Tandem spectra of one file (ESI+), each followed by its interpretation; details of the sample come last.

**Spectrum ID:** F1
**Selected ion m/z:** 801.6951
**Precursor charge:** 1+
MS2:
57.0704 = 0.997 C4H9+
67.0546 = 0.344 C5H7+
69.0703 = 0.321 C5H9+
71.0858 = 1.000 C5H11+
81.0701 = 0.571 C6H9+
83.0857 = 0.409 C6H11+
85.1013 = 0.586 C6H13+
95.0856 = 0.966 C7H11+
97.1012 = 0.302 C7H13+
109.1013 = 0.563 C8H13+
111.1169 = 0.118 C8H15+
123.1170 = 0.189 C9H15+
137.1326 = 0.071 C10H17+
211.2062 = 0.056 C14H27O+
239.2367 = 0.052 C16H31O+
495.4423 = 0.118 C31H59O4+
523.4735 = 0.311 C33H63O4+
545.4546 = 0.312 C33H62NaO4+
546.4506 = 0.058
551.5056 = 0.053 C35H67O4+
573.4849 = 0.150 C35H66NaO4+
801.6966 = 0.585 C49H94NaO6+ (precursor)
Call: Tentative composition C49H94NaO6+. tR 11.6 min.

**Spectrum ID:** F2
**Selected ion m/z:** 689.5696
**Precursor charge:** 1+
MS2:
57.0704 = 0.358 C4H9+
67.0546 = 0.107 C5H7+
69.0702 = 0.107 C5H9+
71.0858 = 0.688 C5H11+
81.0701 = 0.252 C6H9+
83.0857 = 0.190 C6H11+
85.1011 = 0.211 C6H13+
95.0854 = 0.332 C7H11+
97.1011 = 0.147 C7H13+
99.0804 = 0.369 C6H11O+
109.1013 = 0.166 C8H13+
111.1165 = 0.050 C8H15+
123.1165 = 0.055 C9H15+
239.2370 = 0.053 C16H31O+
357.0699 = 0.042
383.3165 = 0.041 C23H43O4+
405.2989 = 0.046 C23H42NaO4+
411.3475 = 0.510 C25H47O4+
433.3286 = 0.337 C25H46NaO4+
551.5040 = 0.130 C35H67O4+
573.4836 = 0.190 C35H66NaO4+
689.5687 = 1.000 C41H78NaO6+ (precursor)
Call: C41H78NaO6+; most likely C41H78O6 as [M+Na]+. No structure assigned. (p = 0.97). tR 10.0 min.

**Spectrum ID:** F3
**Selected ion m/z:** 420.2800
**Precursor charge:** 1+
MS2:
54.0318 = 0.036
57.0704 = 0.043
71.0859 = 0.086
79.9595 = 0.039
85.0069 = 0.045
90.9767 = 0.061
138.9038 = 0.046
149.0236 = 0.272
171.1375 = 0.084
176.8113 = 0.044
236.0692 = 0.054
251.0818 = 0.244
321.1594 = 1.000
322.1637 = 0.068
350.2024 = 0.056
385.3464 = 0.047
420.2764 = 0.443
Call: No annotation. tR 9.7 min.

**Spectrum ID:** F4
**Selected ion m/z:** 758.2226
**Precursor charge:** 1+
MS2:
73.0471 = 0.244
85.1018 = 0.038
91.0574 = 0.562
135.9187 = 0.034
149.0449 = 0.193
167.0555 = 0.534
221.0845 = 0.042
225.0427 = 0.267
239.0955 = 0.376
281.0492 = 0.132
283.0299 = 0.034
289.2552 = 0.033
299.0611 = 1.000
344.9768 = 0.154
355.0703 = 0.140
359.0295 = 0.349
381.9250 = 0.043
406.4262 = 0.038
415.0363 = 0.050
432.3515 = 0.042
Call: No confident match or formula. tR 10.3 min.

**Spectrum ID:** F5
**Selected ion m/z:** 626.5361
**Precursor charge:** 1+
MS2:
57.0704 = 0.201 C4H9+
69.0703 = 0.140 C5H9+
71.0495 = 0.508 C4H7O+
71.0860 = 0.304 C5H11+
81.0703 = 0.249 C6H9+
83.0858 = 0.180 C6H11+
85.1015 = 0.078 C6H13+
95.0856 = 0.279 C7H11+
97.1014 = 0.079 C7H13+
109.1012 = 0.181 C8H13+
121.1014 = 0.063 C9H13+
123.1168 = 0.065 C9H15+
183.1745 = 0.074 C12H23O+
327.2529 = 1.000 C19H35O4+
328.2560 = 0.081
353.2691 = 0.141 C21H37O4+
355.2861 = 0.076
381.3015 = 0.135 C23H41O4+
383.3165 = 0.184 C23H43O4+
409.3297 = 0.343 C25H45O4+
410.3372 = 0.061
521.4564 = 0.330 C33H61O4+
Call: C37H72NO6+; most likely C37H68O6 as [M+NH4]+. No structure assigned. (p = 0.97). tR 11.2 min.

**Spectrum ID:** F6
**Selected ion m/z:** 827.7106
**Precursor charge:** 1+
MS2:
55.0547 = 0.184 C4H7+
57.0704 = 0.877 C4H9+
67.0546 = 0.398 C5H7+
69.0702 = 0.542 C5H9+
71.0859 = 0.738 C5H11+
81.0701 = 0.656 C6H9+
83.0858 = 0.528 C6H11+
85.1014 = 0.564 C6H13+
93.0700 = 0.118 C7H9+
95.0856 = 1.000 C7H11+
97.1013 = 0.446 C7H13+
109.1013 = 0.572 C8H13+
111.1170 = 0.147 C8H15+
121.1012 = 0.211 C9H13+
123.1167 = 0.252 C9H15+
135.1168 = 0.165 C10H15+
523.4716 = 0.224
545.4554 = 0.217
549.4879 = 0.202 C35H65O4+
571.4731 = 0.178
599.5027 = 0.124 C37H68NaO4+
827.7130 = 0.558 C51H96NaO6+ (precursor)
Call: C51H96NaO6+; most likely C51H96O6 as [M+Na]+. No structure assigned. (p = 0.92). tR 11.5 min.

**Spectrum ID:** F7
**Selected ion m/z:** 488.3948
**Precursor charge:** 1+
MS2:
57.0704 = 0.682 C4H9+
71.0494 = 0.093 C4H7O+
71.0858 = 0.618 C5H11+
81.0701 = 0.138 C6H9+
83.0858 = 0.062 C6H11+
85.1013 = 0.134 C6H13+
95.0855 = 0.221 C7H11+
99.0805 = 0.524 C6H11O+
109.1012 = 0.128 C8H13+
127.1117 = 0.352 C8H15O+
155.1428 = 0.218 C10H19O+
197.2527 = 0.054
260.1315 = 0.071
271.1898 = 0.461 C15H27O4+
299.2209 = 1.000 C17H31O4+
327.2528 = 0.680 C19H35O4+
355.2831 = 0.651 C21H39O4+
383.3164 = 0.108 C23H43O4+
Call: Ion formula C27H54NO6+; adduct and structure open. Likely class: Glycerolipids. (p = 1.00). tR 9.6 min.

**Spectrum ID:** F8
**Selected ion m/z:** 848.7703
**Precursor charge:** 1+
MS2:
55.0548 = 0.194 C4H7+
57.0704 = 0.465 C4H9+
67.0547 = 0.445 C5H7+
69.0703 = 0.559 C5H9+
71.0859 = 0.467 C5H11+
81.0701 = 0.655 C6H9+
83.0857 = 0.424 C6H11+
85.1014 = 0.274 C6H13+
93.0700 = 0.184 C7H9+
95.0856 = 0.958 C7H11+
97.1013 = 0.327 C7H13+
109.1014 = 0.413 C8H13+
111.1167 = 0.194 C8H15+
121.1012 = 0.343 C9H13+
123.1169 = 0.223 C9H15+
135.1167 = 0.246 C10H15+
149.1326 = 0.080 C11H17+
265.2532 = 0.087 C18H33O+
549.4880 = 1.000 C35H65O4+
550.4918 = 0.173
575.5035 = 0.101 C37H67O4+
603.5363 = 0.189 C39H71O4+
Call: Lipid: TG 50:2 (C53H98O6, [M+NH4]+). tR 11.7 min.

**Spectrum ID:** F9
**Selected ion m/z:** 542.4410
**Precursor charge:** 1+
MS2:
57.0703 = 0.053 C4H9+
69.0701 = 0.095 C5H9+
71.0492 = 0.407 C4H7O+
71.0858 = 0.333 C5H11+
81.0700 = 0.082 C6H9+
90.9765 = 0.084
93.0704 = 0.065 C7H9+
99.0806 = 0.462 C6H11O+
109.1006 = 0.060 C8H13+
243.1586 = 1.000 C13H23O4+
244.1609 = 0.060
265.2512 = 0.068
387.1683 = 0.057
409.3309 = 0.510 C25H45O4+
437.3625 = 0.408 C27H49O4+
438.3666 = 0.078
534.6022 = 0.055
Call: Ion formula C31H60NO6+; adduct and structure open. (p = 1.00). tR 10.0 min.

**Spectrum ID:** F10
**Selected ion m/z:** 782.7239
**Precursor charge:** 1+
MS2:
57.0703 = 1.000 C4H9+
67.0546 = 0.136 C5H7+
69.0702 = 0.335 C5H9+
71.0859 = 0.862 C5H11+
81.0701 = 0.450 C6H9+
83.0856 = 0.441 C6H11+
85.1014 = 0.438 C6H13+
95.0855 = 0.843 C7H11+
97.1013 = 0.270 C7H13+
109.1011 = 0.536 C8H13+
111.1166 = 0.102 C8H15+
123.1170 = 0.128 C9H15+
427.0949 = 0.073
481.4250 = 0.247 C30H57O4+
495.4402 = 0.317 C31H59O4+
509.4567 = 0.624 C32H61O4+
510.4625 = 0.106
523.4708 = 0.324 C33H63O4+
524.4840 = 0.078
537.4865 = 0.351 C34H65O4+
551.5045 = 0.083 C35H67O4+
565.5165 = 0.284
Call: Level 3: TG 45:0 | C48H92O6 | [M+NH4]+. Sum composition; the individual chains are not resolved. tR 9.6 min.

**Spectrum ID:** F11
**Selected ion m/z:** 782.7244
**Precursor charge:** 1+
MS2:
55.0548 = 0.085 C4H7+
57.0704 = 0.983 C4H9+
59.0496 = 0.259 C3H7O+
67.0546 = 0.291 C5H7+
69.0702 = 0.238 C5H9+
71.0858 = 0.765 C5H11+
81.0699 = 0.610 C6H9+
83.0856 = 0.415 C6H11+
85.1011 = 0.401 C6H13+
95.0856 = 1.000 C7H11+
97.1012 = 0.298 C7H13+
109.1011 = 0.515 C8H13+
111.1164 = 0.097 C8H15+
123.1167 = 0.215 C9H15+
137.1324 = 0.066 C10H17+
495.4408 = 0.225 C31H59O4+
509.4559 = 0.460 C32H61O4+
510.4573 = 0.059
523.4712 = 0.215 C33H63O4+
537.4872 = 0.305 C34H65O4+
538.4878 = 0.060
565.5194 = 0.102 C36H69O4+
Call: Lipid: TG 45:0 (C48H92O6, [M+NH4]+). Sum composition; the individual chains are not resolved. tR 10.9 min.

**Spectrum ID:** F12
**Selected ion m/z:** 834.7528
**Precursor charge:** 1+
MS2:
57.0704 = 0.528 C4H9+
67.0545 = 0.389 C5H7+
69.0701 = 0.381 C5H9+
71.0858 = 0.400 C5H11+
79.0546 = 0.107 C6H7+
81.0702 = 0.503 C6H9+
83.0856 = 0.563 C6H11+
85.1011 = 0.109 C6H13+
95.0855 = 1.000 C7H11+
97.1012 = 0.159 C7H13+
109.1012 = 0.398 C8H13+
111.1167 = 0.107 C8H15+
121.1011 = 0.132 C9H13+
123.1168 = 0.115 C9H15+
135.1169 = 0.282 C10H15+
535.4720 = 0.601 C34H63O4+
537.4827 = 0.337
549.4871 = 0.113 C35H65O4+
561.4852 = 0.127
577.6644 = 0.096 C41H85+
587.3876 = 0.090
694.2736 = 0.082
Call: C52H100NO6+; most likely C52H96O6 as [M+NH4]+. No structure assigned. (p = 0.95). tR 9.7 min.

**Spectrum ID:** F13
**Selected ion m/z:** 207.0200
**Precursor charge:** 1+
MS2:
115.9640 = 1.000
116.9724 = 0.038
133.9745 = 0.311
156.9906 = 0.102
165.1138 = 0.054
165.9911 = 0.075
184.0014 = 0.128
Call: Unassigned. tR 10.2 min.

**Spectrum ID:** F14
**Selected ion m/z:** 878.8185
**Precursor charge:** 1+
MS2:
55.0548 = 0.100 C4H7+
57.0704 = 0.730 C4H9+
67.0546 = 0.350 C5H7+
69.0702 = 0.539 C5H9+
71.0858 = 0.807 C5H11+
81.0700 = 0.741 C6H9+
83.0855 = 0.559 C6H11+
85.1013 = 0.540 C6H13+
93.0699 = 0.167 C7H9+
95.0856 = 1.000 C7H11+
97.1013 = 0.368 C7H13+
107.0858 = 0.067 C8H11+
109.1012 = 0.479 C8H13+
111.1170 = 0.169 C8H15+
121.1012 = 0.256 C9H13+
123.1168 = 0.203 C9H15+
135.1168 = 0.204 C10H15+
239.2362 = 0.095 C16H31O+
577.5186 = 0.485 C37H69O4+
578.5165 = 0.074 C36H68NO4+
579.5343 = 0.502 C37H71O4+
605.5455 = 0.312
Call: C55H108NO6+; most likely C55H104O6 as [M+NH4]+. No structure assigned. (p = 0.98). tR 11.6 min.

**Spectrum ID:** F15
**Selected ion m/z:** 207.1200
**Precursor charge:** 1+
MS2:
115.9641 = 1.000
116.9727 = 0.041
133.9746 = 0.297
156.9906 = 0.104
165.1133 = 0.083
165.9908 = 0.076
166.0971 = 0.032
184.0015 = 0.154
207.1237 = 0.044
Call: Not annotated. tR 10.7 min.

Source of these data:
Source given for the study: food fermentation metagenome
Instrument: Q Exactive
Preparation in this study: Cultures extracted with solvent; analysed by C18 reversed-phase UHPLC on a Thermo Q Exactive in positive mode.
Method: C18 RP-UHPLC positive, Q Exactive
Project: cheese cultures - Jan 2018
Tags: cheese, bacteria, fungi, untargeted
